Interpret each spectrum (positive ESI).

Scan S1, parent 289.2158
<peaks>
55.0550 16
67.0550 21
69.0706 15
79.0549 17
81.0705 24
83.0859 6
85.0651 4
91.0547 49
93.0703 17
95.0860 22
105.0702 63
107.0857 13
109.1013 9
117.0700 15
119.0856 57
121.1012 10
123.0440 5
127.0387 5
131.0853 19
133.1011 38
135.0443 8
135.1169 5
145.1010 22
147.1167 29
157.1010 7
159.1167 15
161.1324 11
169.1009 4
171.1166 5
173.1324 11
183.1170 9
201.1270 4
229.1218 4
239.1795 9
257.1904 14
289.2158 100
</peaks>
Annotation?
Composition C19H29O2+; not identified further. CE 27.5.
Peak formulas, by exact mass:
- 55.0550 C4H7+
- 67.0550 C5H7+
- 69.0706 C5H9+
- 79.0549 C6H7+
- 81.0705 C6H9+
- 83.0859 C6H11+
- 85.0651 C5H9O+
- 91.0547 C7H7+
- 93.0703 C7H9+
- 95.0860 C7H11+
- 105.0702 C8H9+
- 107.0857 C8H11+
- 109.1013 C8H13+
- 117.0700 C9H9+
- 119.0856 C9H11+
- 121.1012 C9H13+
- 123.0440 C7H7O2+
- 131.0853 C10H11+
- 133.1011 C10H13+
- 135.0443 C8H7O2+
- 135.1169 C10H15+
- 145.1010 C11H13+
- 147.1167 C11H15+
- 157.1010 C12H13+
- 159.1167 C12H15+
- 161.1324 C12H17+
- 171.1166 C13H15+
- 173.1324 C13H17+
- 201.1270 C14H17O+ loss of C5H12O
- 239.1795 C18H23+ loss of CH6O2
- 257.1904 C18H25O+ loss of CH4O
- 289.2158 C19H29O2+ (precursor)

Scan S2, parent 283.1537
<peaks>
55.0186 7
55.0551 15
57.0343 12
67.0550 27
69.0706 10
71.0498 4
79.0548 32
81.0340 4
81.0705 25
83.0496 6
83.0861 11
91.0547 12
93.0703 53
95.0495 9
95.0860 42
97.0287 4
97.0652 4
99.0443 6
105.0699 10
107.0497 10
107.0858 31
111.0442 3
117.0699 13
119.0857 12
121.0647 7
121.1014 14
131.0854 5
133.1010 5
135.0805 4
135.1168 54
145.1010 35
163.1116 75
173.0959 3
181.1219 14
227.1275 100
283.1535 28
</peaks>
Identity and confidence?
Ion C15H23O5+, likely [M+H]+ of C15H22O5; structure open. CE 27.5.
Peak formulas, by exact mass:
- 55.0186 C3H3O+
- 55.0551 C4H7+
- 57.0343 C3H5O+
- 67.0550 C5H7+
- 69.0706 C5H9+
- 79.0548 C6H7+
- 81.0705 C6H9+
- 83.0496 C5H7O+
- 83.0861 C6H11+
- 91.0547 C7H7+
- 93.0703 C7H9+
- 95.0495 C6H7O+
- 95.0860 C7H11+
- 97.0287 C5H5O2+
- 99.0443 C5H7O2+
- 105.0699 C8H9+
- 107.0497 C7H7O+
- 107.0858 C8H11+
- 117.0699 C9H9+
- 119.0857 C9H11+
- 121.0647 C8H9O+
- 121.1014 C9H13+
- 131.0854 C10H11+
- 133.1010 C10H13+
- 135.0805 C9H11O+
- 135.1168 C10H15+
- 145.1010 C11H13+
- 163.1116 C11H15O+
- 181.1219 C11H17O2+
- 227.1275 C12H19O4+ loss of C3H4O
- 283.1535 C15H23O5+ (precursor)

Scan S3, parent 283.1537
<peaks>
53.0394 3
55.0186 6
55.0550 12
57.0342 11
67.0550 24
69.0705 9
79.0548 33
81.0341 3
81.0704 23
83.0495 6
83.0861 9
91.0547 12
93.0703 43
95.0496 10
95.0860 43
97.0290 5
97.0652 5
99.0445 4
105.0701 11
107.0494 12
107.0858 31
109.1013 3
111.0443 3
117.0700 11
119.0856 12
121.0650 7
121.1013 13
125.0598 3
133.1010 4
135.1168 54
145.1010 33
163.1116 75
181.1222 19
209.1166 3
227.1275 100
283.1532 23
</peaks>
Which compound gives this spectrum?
Ion C15H23O5+, likely [M+H]+ of C15H22O5; structure open. CE 27.5.
Peak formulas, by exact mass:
- 55.0186 C3H3O+
- 55.0550 C4H7+
- 57.0342 C3H5O+
- 67.0550 C5H7+
- 69.0705 C5H9+
- 79.0548 C6H7+
- 81.0704 C6H9+
- 83.0495 C5H7O+
- 83.0861 C6H11+
- 91.0547 C7H7+
- 93.0703 C7H9+
- 95.0496 C6H7O+
- 95.0860 C7H11+
- 97.0290 C5H5O2+
- 97.0652 C6H9O+
- 99.0445 C5H7O2+
- 105.0701 C8H9+
- 107.0494 C7H7O+
- 107.0858 C8H11+
- 117.0700 C9H9+
- 119.0856 C9H11+
- 121.0650 C8H9O+
- 121.1013 C9H13+
- 135.1168 C10H15+
- 145.1010 C11H13+
- 163.1116 C11H15O+
- 181.1222 C11H17O2+
- 227.1275 C12H19O4+ loss of C3H4O
- 283.1532 C15H23O5+ (precursor)

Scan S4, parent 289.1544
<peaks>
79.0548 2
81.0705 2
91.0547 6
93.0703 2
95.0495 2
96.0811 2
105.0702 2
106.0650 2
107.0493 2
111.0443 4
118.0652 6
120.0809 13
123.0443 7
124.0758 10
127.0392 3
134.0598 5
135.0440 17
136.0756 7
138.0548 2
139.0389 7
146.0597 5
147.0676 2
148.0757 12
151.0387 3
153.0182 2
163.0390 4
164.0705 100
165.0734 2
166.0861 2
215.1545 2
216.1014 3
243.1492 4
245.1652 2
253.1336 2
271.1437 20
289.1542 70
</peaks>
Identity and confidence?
Composition C16H21N2O3+; not identified further. CE 27.5.
Peak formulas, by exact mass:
- 91.0547 C7H7+
- 118.0652 C8H8N+
- 120.0809 C8H10N+
- 123.0443 C7H7O2+
- 124.0758 C7H10NO+
- 134.0598 C8H8NO+
- 135.0440 C8H7O2+
- 136.0756 C8H10NO+
- 139.0389 C7H7O3+
- 146.0597 C9H8NO+
- 148.0757 C9H10NO+
- 164.0705 C9H10NO2+
- 243.1492 C15H19N2O+ loss of CH2O2
- 271.1437 C16H19N2O2+ loss of H2O
- 289.1542 C16H21N2O3+ (precursor)

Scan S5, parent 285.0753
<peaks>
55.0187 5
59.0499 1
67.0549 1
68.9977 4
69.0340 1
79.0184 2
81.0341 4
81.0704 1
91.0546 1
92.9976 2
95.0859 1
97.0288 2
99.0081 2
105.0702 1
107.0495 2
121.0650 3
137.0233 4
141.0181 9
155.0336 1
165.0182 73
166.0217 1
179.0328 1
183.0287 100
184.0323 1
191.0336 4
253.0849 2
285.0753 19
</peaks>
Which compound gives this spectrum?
Ion C16H13O5+, likely [M+H]+ of C16H12O5; structure open. CE 27.5.
Peak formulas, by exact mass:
- 55.0187 C3H3O+
- 141.0181 C6H5O4+
- 165.0182 C8H5O4+
- 183.0287 C8H7O5+
- 191.0336 C10H7O4+ loss of C6H6O
- 285.0753 C16H13O5+ (precursor)

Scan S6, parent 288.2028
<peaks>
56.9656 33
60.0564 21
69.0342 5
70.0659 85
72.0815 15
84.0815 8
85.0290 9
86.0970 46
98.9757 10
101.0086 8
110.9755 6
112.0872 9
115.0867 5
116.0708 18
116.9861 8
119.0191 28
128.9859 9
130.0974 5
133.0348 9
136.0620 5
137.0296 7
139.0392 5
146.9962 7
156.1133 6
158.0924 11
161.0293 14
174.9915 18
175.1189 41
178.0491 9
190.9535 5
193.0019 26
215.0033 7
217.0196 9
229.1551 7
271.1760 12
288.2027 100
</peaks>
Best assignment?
Composition C12H26N5O3+; not identified further. Likely class: Carboxylic acids and derivatives. CE 27.5.
Peak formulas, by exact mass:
- 69.0342 C4H5O+
- 70.0659 C4H8N+
- 72.0815 C4H10N+
- 84.0815 C5H10N+
- 85.0290 C4H5O2+
- 86.0970 C5H12N+
- 112.0872 C5H10N3+
- 115.0867 C5H11N2O+
- 116.0708 C5H10NO2+
- 130.0974 C5H12N3O+
- 136.0620 C5H6N5+
- 139.0392 C7H7O3+
- 156.1133 C7H14N3O+
- 158.0924 C6H12N3O2+
- 175.1189 C6H15N4O2+
- 229.1551 C11H21N2O3+ loss of CH5N3
- 271.1760 C12H23N4O3+ loss of NH3
- 288.2027 C12H26N5O3+ (precursor)
Ranked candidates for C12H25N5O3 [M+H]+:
- LR dipeptide, CC(C)CC(N)C(=O)NC(CCCN=C(N)N)C(=O)O: 6%
- Arginylleucine, CC(C)CC(NC(=O)C(N)CCCNC(=N)N)C(=O)O: 6%
- isoleucylarginine, CCC(C)C(N)C(=O)NC(CCCN=C(N)N)C(=O)O: 4%
- not listed: 84%

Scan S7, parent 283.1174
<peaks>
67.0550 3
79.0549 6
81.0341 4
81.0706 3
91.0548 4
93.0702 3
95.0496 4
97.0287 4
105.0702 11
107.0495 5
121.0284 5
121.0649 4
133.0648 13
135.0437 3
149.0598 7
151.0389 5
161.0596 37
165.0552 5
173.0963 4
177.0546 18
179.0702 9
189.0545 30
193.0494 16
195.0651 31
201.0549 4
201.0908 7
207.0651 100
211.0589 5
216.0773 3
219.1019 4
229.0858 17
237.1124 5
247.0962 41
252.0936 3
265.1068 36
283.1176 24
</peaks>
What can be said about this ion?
Ion C14H19O6+, likely [M+H]+ of C14H18O6; structure open. CE 27.5.
Peak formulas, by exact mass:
- 79.0549 C6H7+
- 91.0548 C7H7+
- 97.0287 C5H5O2+
- 105.0702 C8H9+
- 107.0495 C7H7O+
- 121.0284 C7H5O2+
- 133.0648 C9H9O+
- 149.0598 C9H9O2+
- 151.0389 C8H7O3+
- 161.0596 C10H9O2+
- 165.0552 C9H9O3+
- 173.0963 C12H13O+
- 177.0546 C10H9O3+
- 179.0702 C10H11O3+
- 189.0545 C11H9O3+ loss of C3H10O3
- 193.0494 C10H9O4+ loss of C4H10O2
- 195.0651 C10H11O4+ loss of C4H8O2
- 201.0908 C13H13O2+ loss of CH6O4
- 207.0651 C11H11O4+ loss of C3H8O2
- 229.0858 C14H13O3+ loss of 3 H2O
- 237.1124 C13H17O4+ loss of CH2O2
- 247.0962 C14H15O4+ loss of 2 H2O
- 265.1068 C14H17O5+ loss of H2O
- 283.1176 C14H19O6+ (precursor)
Ranked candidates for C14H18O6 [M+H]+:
- C=CCC1(O)C(=O)C=C2OC(C(C)(C)O)CC2(O)C1=O (in silico): 14%
- not listed: 86%

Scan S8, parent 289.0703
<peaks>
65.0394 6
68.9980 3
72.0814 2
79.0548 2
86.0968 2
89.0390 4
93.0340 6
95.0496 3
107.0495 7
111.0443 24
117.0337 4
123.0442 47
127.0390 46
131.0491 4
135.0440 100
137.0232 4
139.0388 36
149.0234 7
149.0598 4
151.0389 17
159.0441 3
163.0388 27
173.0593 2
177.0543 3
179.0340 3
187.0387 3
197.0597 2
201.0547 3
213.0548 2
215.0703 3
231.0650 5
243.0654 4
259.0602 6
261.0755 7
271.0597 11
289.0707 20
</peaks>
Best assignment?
Ion C15H13O6+, likely [M+H]+ of C15H12O6; structure open. CE 27.5.
Peak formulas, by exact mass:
- 65.0394 C5H5+
- 93.0340 C6H5O+
- 107.0495 C7H7O+
- 111.0443 C6H7O2+
- 117.0337 C8H5O+
- 123.0442 C7H7O2+
- 127.0390 C6H7O3+
- 135.0440 C8H7O2+
- 139.0388 C7H7O3+
- 149.0234 C8H5O3+
- 151.0389 C8H7O3+
- 163.0388 C9H7O3+
- 231.0650 C13H11O4+ loss of C2H2O2
- 259.0602 C14H11O5+ loss of CH2O
- 261.0755 C14H13O5+ loss of CO
- 271.0597 C15H11O5+ loss of H2O
- 289.0707 C15H13O6+ (precursor)
Ranked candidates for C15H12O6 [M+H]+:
- 2-(3,4-dihydroxyphenyl)-2H-chromene-3,5,7-triol, OC1=Cc2c(O)cc(O)cc2OC1c1ccc(O)c(O)c1: 12%
- Oc1ccc2c(c1)OC1c3c(O)cc(O)cc3OC2C1O: 6%
- 2-(2,6-dihydroxyphenyl)-5,7-dihydroxy-4H-chromen-3-one, O=C1Cc2c(O)cc(O)cc2OC1c1c(O)cccc1O: 5%
- not listed: 77%

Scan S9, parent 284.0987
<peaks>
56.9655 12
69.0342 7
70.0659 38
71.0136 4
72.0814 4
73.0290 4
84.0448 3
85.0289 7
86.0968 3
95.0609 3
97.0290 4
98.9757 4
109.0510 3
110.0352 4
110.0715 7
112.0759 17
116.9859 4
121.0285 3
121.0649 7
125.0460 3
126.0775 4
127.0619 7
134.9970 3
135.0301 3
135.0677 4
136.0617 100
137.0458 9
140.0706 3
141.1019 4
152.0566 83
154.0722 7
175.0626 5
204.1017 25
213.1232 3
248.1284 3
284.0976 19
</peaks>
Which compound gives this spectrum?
Composition C10H14N5O5+; not identified further. CE 27.5.
Peak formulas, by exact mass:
- 69.0342 C4H5O+
- 70.0659 C4H8N+
- 71.0136 C3H3O2+
- 72.0814 C4H10N+
- 73.0290 C3H5O2+
- 85.0289 C4H5O2+
- 110.0715 C5H8N3+
- 112.0759 C6H10NO+
- 127.0619 C4H7N4O+
- 136.0617 C5H6N5+
- 137.0458 C5H5N4O+
- 141.1019 C7H13N2O+
- 152.0566 C5H6N5O+
- 154.0722 C5H8N5O+
- 284.0976 C10H14N5O5+ (precursor)

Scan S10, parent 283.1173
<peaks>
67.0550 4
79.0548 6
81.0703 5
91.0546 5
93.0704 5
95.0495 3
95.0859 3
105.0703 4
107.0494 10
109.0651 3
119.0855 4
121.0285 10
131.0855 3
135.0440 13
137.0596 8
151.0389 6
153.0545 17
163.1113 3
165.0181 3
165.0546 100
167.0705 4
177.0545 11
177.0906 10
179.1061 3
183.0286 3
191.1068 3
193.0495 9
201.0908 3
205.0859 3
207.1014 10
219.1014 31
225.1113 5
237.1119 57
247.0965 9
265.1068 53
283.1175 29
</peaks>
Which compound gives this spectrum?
Ion C14H19O6+, likely [M+H]+ of C14H18O6; structure open. CE 27.5.
Peak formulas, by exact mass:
- 67.0550 C5H7+
- 79.0548 C6H7+
- 81.0703 C6H9+
- 91.0546 C7H7+
- 93.0704 C7H9+
- 107.0494 C7H7O+
- 121.0285 C7H5O2+
- 135.0440 C8H7O2+
- 137.0596 C8H9O2+
- 151.0389 C8H7O3+
- 153.0545 C8H9O3+
- 165.0546 C9H9O3+
- 167.0705 C9H11O3+
- 177.0545 C10H9O3+
- 177.0906 C11H13O2+
- 193.0495 C10H9O4+ loss of C4H10O2
- 207.1014 C12H15O3+ loss of C2H4O3
- 219.1014 C13H15O3+ loss of CH2O2 + H2O
- 225.1113 C12H17O4+ loss of C2H2O2
- 237.1119 C13H17O4+ loss of CH2O2
- 247.0965 C14H15O4+ loss of 2 H2O
- 265.1068 C14H17O5+ loss of H2O
- 283.1175 C14H19O6+ (precursor)
Ranked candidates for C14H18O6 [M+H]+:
- COc1c(CC(=O)O)c(O)cc(O)c1CC1OC1(C)C: 30%
- not listed: 70%

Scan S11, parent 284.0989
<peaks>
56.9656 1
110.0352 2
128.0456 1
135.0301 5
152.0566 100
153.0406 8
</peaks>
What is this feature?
Ion C10H14N5O5+, likely [M+H]+ of C10H13N5O5; structure open. Likely class: Purine nucleosides. CE 27.5.
Peak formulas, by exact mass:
- 135.0301 C5H3N4O+
- 152.0566 C5H6N5O+
- 153.0406 C5H5N4O2+
Ranked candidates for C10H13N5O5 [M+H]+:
- Guanosine, Nc1nc2c(ncn2C2OC(CO)C(O)C2O)c(=O)[nH]1: 43%
- not listed: 57%

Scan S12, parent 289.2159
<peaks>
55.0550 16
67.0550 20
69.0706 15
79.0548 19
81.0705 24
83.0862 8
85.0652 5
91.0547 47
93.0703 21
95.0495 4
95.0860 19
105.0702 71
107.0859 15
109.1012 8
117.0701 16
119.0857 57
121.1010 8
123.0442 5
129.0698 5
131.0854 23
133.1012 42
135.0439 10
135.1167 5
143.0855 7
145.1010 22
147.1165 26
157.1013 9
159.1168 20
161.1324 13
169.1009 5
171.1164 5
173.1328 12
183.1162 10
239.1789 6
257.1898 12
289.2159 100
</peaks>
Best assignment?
Composition C19H29O2+; not identified further. CE 27.5.
Peak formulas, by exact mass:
- 55.0550 C4H7+
- 67.0550 C5H7+
- 69.0706 C5H9+
- 79.0548 C6H7+
- 81.0705 C6H9+
- 83.0862 C6H11+
- 85.0652 C5H9O+
- 91.0547 C7H7+
- 93.0703 C7H9+
- 95.0495 C6H7O+
- 95.0860 C7H11+
- 105.0702 C8H9+
- 107.0859 C8H11+
- 109.1012 C8H13+
- 117.0701 C9H9+
- 119.0857 C9H11+
- 121.1010 C9H13+
- 123.0442 C7H7O2+
- 129.0698 C10H9+
- 131.0854 C10H11+
- 133.1012 C10H13+
- 135.0439 C8H7O2+
- 135.1167 C10H15+
- 143.0855 C11H11+
- 145.1010 C11H13+
- 147.1165 C11H15+
- 157.1013 C12H13+
- 159.1168 C12H15+
- 161.1324 C12H17+
- 171.1164 C13H15+
- 173.1328 C13H17+
- 239.1789 C18H23+ loss of CH6O2
- 257.1898 C18H25O+ loss of CH4O
- 289.2159 C19H29O2+ (precursor)

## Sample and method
Species named by the depositors: Cyperus rotundus
Acquired on: Q Exactive
Dataset: Reference metabolome of Cyperus rotundus, several tissues, redundant spectra removed
